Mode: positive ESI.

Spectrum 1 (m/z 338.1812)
• 84.045=11 <C4H6NO+>
• 85.029=10 <C4H5O2+>
• 86.060=9 <C4H8NO+>
• 87.044=15 <C4H7O2+>
• 88.076=26 <C4H10NO+>
• 98.060=18 <C5H8NO+>
• 110.060=11 <C6H8NO+>
• 112.076=16 <C6H10NO+>
• 118.086=15 <C5H12NO2+>
• 130.087=23 <C6H12NO2+>
• 142.086=15 <C7H12NO2+ (C7H16O6 lost)>
• 144.102=19 <C7H14NO2+ (C7H14O6 lost)>
• 160.097=100 <C7H14NO3+ (C7H14O5 lost)>
• 174.113=40 <C8H16NO3+ (C6H12O5 lost)>
• 288.144=17 <C13H22NO6+ (CH6O2 lost)>
• 306.155=41 <C13H24NO7+ (CH4O lost)>
• 320.127=11
• 320.171=25 <C14H26NO7+ (H2O lost)>
Interpretation: Composition C14H28NO8+; not identified further. Estimated probability 0.99. Elutes at 60 s.

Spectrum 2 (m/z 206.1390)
• 84.081=16 <C5H10N+ (C4H10O4 lost)>
• 86.060=13 <C4H8NO+ (C5H12O3 lost)>
• 88.076=29 <C4H10NO+ (C5H10O3 lost)>
• 97.029=17 <C5H5O2+ (C4H15NO2 lost)>
• 98.060=91 <C5H8NO+ (C4H12O3 lost)>
• 99.044=19 <C5H7O2+ (C4H13NO2 lost)>
• 100.076=16 <C5H10NO+ (C4H10O3 lost)>
• 112.076=44 <C6H10NO+ (C3H10O3 lost)>
• 113.060=13 <C6H9O2+ (C3H11NO2 lost)>
• 114.055=54
• 116.071=23 <C5H10NO2+ (C4H10O2 lost)>
• 118.086=76 <C5H12NO2+ (C4H8O2 lost)>
• 142.086=39 <C7H12NO2+ (C2H8O2 lost)>
• 156.066=62
• 156.102=14 <C8H14NO2+ (CH6O2 lost)>
• 174.077=14
• 174.113=100 <C8H16NO3+ (CH4O lost)>
• 206.139=62 <precursor>
Interpretation: Composition C9H20NO4+; not identified further. Estimated probability 0.94. Elutes at 61 s.

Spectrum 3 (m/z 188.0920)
• 82.065=8 <C5H8N+ (C3H6O4 lost)>
• 83.049=29 <C5H7O+ (C3H7NO3 lost)>
• 84.045=100 <C4H6NO+ (C4H8O3 lost)>
• 85.029=51 <C4H5O2+ (C4H9NO2 lost)>
• 86.060=14 <C4H8NO+ (C4H6O3 lost)>
• 98.060=10 <C5H8NO+ (C3H6O3 lost)>
• 100.076=6 <C5H10NO+ (C3H4O3 lost)>
• 110.060=16 <C6H8NO+ (C2H6O3 lost)>
• 111.044=65 <C6H7O2+ (C2H7NO2 lost)>
• 114.055=6 <C5H8NO2+ (C3H6O2 lost)>
• 126.055=77 <C6H8NO2+ (C2H6O2 lost)>
• 128.071=94 <C6H10NO2+ (C2H4O2 lost)>
• 129.055=17 <C6H9O3+ (C2H5NO lost)>
• 140.071=6 <C7H10NO2+ (CH4O2 lost)>
• 146.081=14 <C6H12NO3+ (C2H2O lost)>
• 152.071=9 <C8H10NO2+ (2 H2O lost)>
• 170.081=29 <C8H12NO3+ (H2O lost)>
• 188.092=32 <precursor>
Interpretation: Composition C8H14NO4+; not identified further. Likely class: Organooxygen compounds. Estimated probability 1.00. Elutes at 58 s.

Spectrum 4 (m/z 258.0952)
• 84.081=4 <C5H10N+ (C4H7NaO6 lost)>
• 98.060=4 <C5H8NO+ (C4H9NaO5 lost)>
• 109.065=3 <C7H9O+ (C2H8NNaO5 lost)>
• 110.060=5 <C6H8NO+ (C3H9NaO5 lost)>
• 111.044=4 <C6H7O2+ (C3H10NNaO4 lost)>
• 135.045=3 <C8H7O2+ (CH10NNaO4 lost)>
• 140.071=4 <C7H10NO2+ (C2H7NaO4 lost)>
• 152.071=7 <C8H10NO2+ (CH7NaO4 lost)>
• 166.087=4 <C9H12NO2+ (H5NaO4 lost)>
• 194.081=4
• 212.091=4
• 212.129=7
• 226.070=7 <C8H13NNaO5+ (CH4O lost)>
• 226.180=4
• 240.085=7 <C9H15NNaO5+ (H2O lost)>
• 240.125=7
• 240.160=5
• 258.096=100 <precursor>
Interpretation: Composition C9H17NNaO6+; not identified further. This ion alone may not settle the call. Estimated probability 0.90. Elutes at 59 s.

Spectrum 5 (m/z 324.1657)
• 84.045=9 <C4H6NO+>
• 85.029=13 <C4H5O2+>
• 87.044=27 <C4H7O2+>
• 88.076=8 <C4H10NO+>
• 98.060=21 <C5H8NO+>
• 99.044=10 <C5H7O2+>
• 112.076=9 <C6H10NO+>
• 116.071=32 <C5H10NO2+>
• 127.039=11 <C6H7O3+ (C7H19NO5 lost)>
• 128.071=10 <C6H10NO2+ (C7H16O6 lost)>
• 130.086=100 <C6H12NO2+ (C7H14O6 lost)>
• 131.071=12 <C6H11O3+ (C7H15NO5 lost)>
• 139.039=12 <C7H7O3+ (C6H19NO5 lost)>
• 146.081=42 <C6H12NO3+ (C7H14O5 lost)>
• 160.097=16 <C7H14NO3+ (C6H12O5 lost)>
• 274.129=32 <C12H20NO6+ (CH6O2 lost)>
• 292.140=82 <C12H22NO7+ (CH4O lost)>
• 306.156=58 <C13H24NO7+ (H2O lost)>
Interpretation: Composition C13H26NO8+; not identified further. Likely class: Organooxygen compounds. Estimated probability 1.00. Elutes at 60 s.

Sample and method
Source given for the study: environmental samples
MS platform: Q Exactive
Preparation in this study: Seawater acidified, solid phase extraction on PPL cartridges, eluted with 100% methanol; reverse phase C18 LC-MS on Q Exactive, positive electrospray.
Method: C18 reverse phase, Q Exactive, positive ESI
Extract: solid phase extraction (PPL), methanol
Material: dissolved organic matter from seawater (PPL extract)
Dataset: Lab ETNP 2017 and 2018
MassIVE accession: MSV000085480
